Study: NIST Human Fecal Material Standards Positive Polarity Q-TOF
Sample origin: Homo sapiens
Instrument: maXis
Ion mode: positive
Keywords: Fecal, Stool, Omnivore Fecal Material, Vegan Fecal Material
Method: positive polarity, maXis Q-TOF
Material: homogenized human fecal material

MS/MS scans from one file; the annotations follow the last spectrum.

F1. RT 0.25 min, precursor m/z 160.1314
58.0649: 39 = C3H8N+
60.0811: 59 = C3H10N+
83.0480: 245 = C5H7O+ (loss of C3H11NO)
101.0574: 500 = C5H9O2+ (loss of C3H9N)
148.9566: 37
156.9716: 30
160.1315: 1000 = precursor
F2. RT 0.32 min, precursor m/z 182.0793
91.0523: 1000 = C7H7+ (loss of C2H5NO3)
92.0572: 68
94.0640: 45
95.0467: 377
96.0425: 82
105.0428: 56
107.0469: 199 = C7H7O+ (loss of C2H5NO2)
108.0465: 52
108.0780: 43
110.0594: 40
115.0535: 49
117.0674: 78
118.0630: 102 = C8H8N+ (loss of CH2O2 + H2O)
119.0468: 694 = C8H7O+ (loss of CH5NO2)
120.0509: 95
122.0557: 42
123.0415: 507 = C7H7O2+ (loss of C2H5NO)
133.0510: 43
136.0735: 801 = C8H10NO+ (loss of CH2O2)
137.0753: 75
138.0552: 42
145.0623: 106
147.0411: 72
147.0664: 45
148.0369: 175
166.0488: 50
180.0987: 136
182.0774: 48 = precursor
F3. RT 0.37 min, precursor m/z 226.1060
83.0472: 148 = C5H7O+
84.0435: 111 = C4H6NO+
84.0786: 191 = C5H10N+
95.0584: 116
96.0424: 275 = C5H6NO+
100.0735: 121 = C5H10NO+
101.0580: 167 = C5H9O2+
108.0423: 1000 = C6H6NO+
109.0743: 138
111.0435: 131 = C6H7O2+
122.0601: 119
124.0732: 205 = C7H10NO+
126.0527: 731 = C6H8NO2+
127.0369: 177 = C6H7O3+ (loss of C5H9NO)
127.0851: 149
136.0729: 128
137.1064: 151
138.0569: 137
138.0863: 125
149.0752: 115
152.0723: 123
160.0722: 128
164.0703: 120
178.0847: 144 = C10H12NO2+ (loss of CH4O2)
180.0997: 316 = C10H14NO2+ (loss of CH2O2)
208.0938: 150 = C11H14NO3+ (loss of H2O)
224.1257: 301
226.1054: 583 = precursor
F4. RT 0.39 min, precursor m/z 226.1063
82.0630: 99 = C5H8N+
83.0489: 99 = C5H7O+
84.0792: 120 = C5H10N+
94.0635: 109 = C6H8N+
95.0592: 94
96.0442: 197 = C5H6NO+
101.0574: 93 = C5H9O2+
107.0565: 115
108.0432: 718 = C6H6NO+
111.0428: 120 = C6H7O2+
112.0474: 112
120.0794: 129 = C8H10N+
123.0874: 93
124.0747: 154 = C7H10NO+
126.0531: 1000 = C6H8NO2+
127.0366: 290 = C6H7O3+ (loss of C5H9NO)
127.0846: 128
135.0898: 107
137.0436: 85
137.1039: 162
152.0693: 101 = C8H10NO2+ (loss of C3H6O2)
164.0683: 189 = C9H10NO2+ (loss of C2H6O2)
178.0836: 135 = C10H12NO2+ (loss of CH4O2)
180.1008: 277 = C10H14NO2+ (loss of CH2O2)
181.1358: 88
208.0972: 92
224.1268: 189
226.1061: 743 = precursor
F5. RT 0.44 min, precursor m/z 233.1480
70.0634: 207 = C4H8N+
74.0592: 424 = C3H8NO+
82.0633: 84 = C5H8N+
84.0412: 128
84.0789: 271 = C5H10N+
85.0750: 100 = C4H9N2+
86.0946: 1000 = C5H12N+
95.0596: 84 = C5H7N2+
100.0737: 289 = C5H10NO+
101.0579: 101 = C5H9O2+
107.0471: 80 = C7H7O+
110.0697: 213
116.0691: 109 = C5H10NO2+
120.0803: 150 = C8H10N+
129.1006: 123 = C6H13N2O+
132.0999: 190 = C6H14NO2+
135.0892: 219 = C8H11N2+ (loss of C2H10O4)
136.0733: 94 = C8H10NO+ (loss of C2H11NO3)
137.0426: 110
138.0893: 91 = C8H12NO+ (loss of C2H9NO3)
139.1210: 490 = C8H15N2+ (loss of C2H6O4)
142.0838: 85 = C7H12NO2+ (loss of C3H9NO2)
152.0685: 147 = C8H10NO2+ (loss of C2H11NO2)
158.0587: 125
159.0893: 98
160.0677: 87
185.1254: 278 = C9H17N2O2+ (loss of CH4O2)
187.0813: 95
F6. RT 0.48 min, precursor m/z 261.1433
83.0577: 135
84.0427: 1000 = C4H6NO+
84.0795: 344 = C5H10N+
86.0947: 909 = C5H12N+
96.0427: 53 = C5H6NO+
102.0525: 140 = C4H8NO2+
120.0791: 300 = C8H10N+
122.0692: 266
129.0648: 118 = C5H9N2O2+
129.1018: 63 = C6H13N2O+
130.0491: 60 = C5H8NO3+
130.0834: 76
132.0995: 398 = C6H14NO2+
143.1153: 116 = C7H15N2O+
144.0461: 142
144.0987: 51
145.0739: 56 = C9H9N2+
146.0905: 137
147.0882: 62
160.0820: 119
166.0829: 63
186.0894: 81
196.1426: 86
197.1266: 247 = C10H17N2O2+ (loss of CH2O2 + H2O)
200.1035: 62
200.1250: 58 = C10H18NO3+ (loss of CH3NO2)
242.1460: 95
243.1331: 72
F7. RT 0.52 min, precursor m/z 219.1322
60.0444: 96 = C2H6NO+
70.0641: 88 = C4H8N+
72.0795: 479 = C4H10N+
74.0588: 115 = C3H8NO+
84.0425: 99 = C4H6NO+
84.0788: 234 = C5H10N+
85.0628: 118 = C5H9O+
86.0948: 1000 = C5H12N+
87.0985: 87
90.0521: 140
96.0789: 147 = C6H10N+
98.0220: 206 = C4H4NO2+
101.0563: 89
112.0725: 82
114.0535: 83 = C5H8NO2+
120.0769: 154
121.0732: 87
123.0883: 153
124.0736: 329 = C7H10NO+ (loss of C2H9NO3)
128.1045: 86 = C7H14NO+ (loss of C2H5NO3)
130.0626: 211 = C9H8N+ (loss of H11NO4)
132.0779: 111
132.0992: 340 = C6H14NO2+ (loss of C3H5NO2)
142.0834: 147 = C7H12NO2+ (loss of C2H7NO2)
158.0571: 174
172.0942: 96 = C8H14NO3+ (loss of CH5NO)
202.1047: 94 = C9H16NO4+ (loss of NH3)
217.0959: 152
F8. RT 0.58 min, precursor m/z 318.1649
70.0642: 100 = C4H8N+
72.0794: 153 = C4H10N+
84.0430: 181 = C4H6NO+
84.0792: 142 = C5H10N+
86.0950: 1000 = C5H12N+
102.0535: 213 = C4H8NO2+
110.0682: 154
116.0692: 216 = C5H10NO2+
120.0788: 165 = C8H10N+
124.0367: 154 = C6H6NO2+
129.1009: 109 = C6H13N2O+
130.0468: 142
132.1003: 141 = C6H14NO2+
138.0893: 128 = C8H12NO+
141.0629: 157
141.1002: 188 = C7H13N2O+
143.1160: 578 = C7H15N2O+
148.0606: 118 = C8H8N2O+•
155.1151: 281 = C8H15N2O+
159.0749: 165 = C6H11N2O3+
173.1265: 620 = C8H17N2O2+
183.1102: 161 = C9H15N2O2+
200.1371: 143 = C9H18N3O2+
201.1213: 131 = C9H17N2O3+
209.0234: 125
215.1366: 129 = C10H19N2O3+
301.1156: 160
316.1444: 106

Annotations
F1 (160.1314): The ion is C8H18NO2+.
F2 (182.0793): Level 3: C9H11NO3 | [M+H]+ | Tyrosine or isomer | NC(Cc1ccc(O)cc1)C(=O)O
F3 (226.1060): The ion is C11H16NO4+.
F4 (226.1063): Likely formula C11H15NO4 ([M+H]+, ion C11H16NO4+).
Structure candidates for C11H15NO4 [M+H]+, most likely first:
6% Cc1c(O)c(=O)ccn1C1CCC(CO)O1
6% 5-(3-hydroxy-2-methyl-4-oxo-1-pyridinyl)pentanoic acid, Cc1c(O)c(=O)ccn1CCCCC(=O)O
88% something else
F5 (233.1480): Likely formula C10H20N2O4 ([M+H]+, ion C10H21N2O4+). Likely class: Carboxylic acids and derivatives.
Structure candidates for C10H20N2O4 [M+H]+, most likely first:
6% Threonylleucine, CC(C)CC(NC(=O)C(N)C(C)O)C(=O)O
4% Thr-Ile, CCC(C)C(NC(=O)C(N)C(C)O)C(=O)O
90% something else
F6 (261.1433): Likely formula C11H20N2O5 ([M+H]+, ion C11H21N2O5+). Likely class: Carboxylic acids and derivatives.
Structure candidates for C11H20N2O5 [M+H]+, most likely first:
10% Glu-Leu, CC(C)CC(NC(=O)C(N)CCC(=O)O)C(=O)O
7% glutamylisoleucine, CCC(C)C(NC(=O)C(N)CCC(=O)O)C(=O)O
3% gamma-Glu-Ile, CCC(C)C(NC(=O)CCC(N)C(=O)O)C(=O)O
80% something else
F7 (219.1322): Likely formula C9H18N2O4 ([M+H]+, ion C9H19N2O4+). Likely class: Carboxylic acids and derivatives.
Structure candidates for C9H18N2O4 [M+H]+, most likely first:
6% Serylleucine, CC(C)CC(NC(=O)C(N)CO)C(=O)O
4% Ser-Ile, CCC(C)C(NC(=O)C(N)CO)C(=O)O
90% something else
F8 (318.1649): Likely formula C13H23N3O6 ([M+H]+, ion C13H24N3O6+).
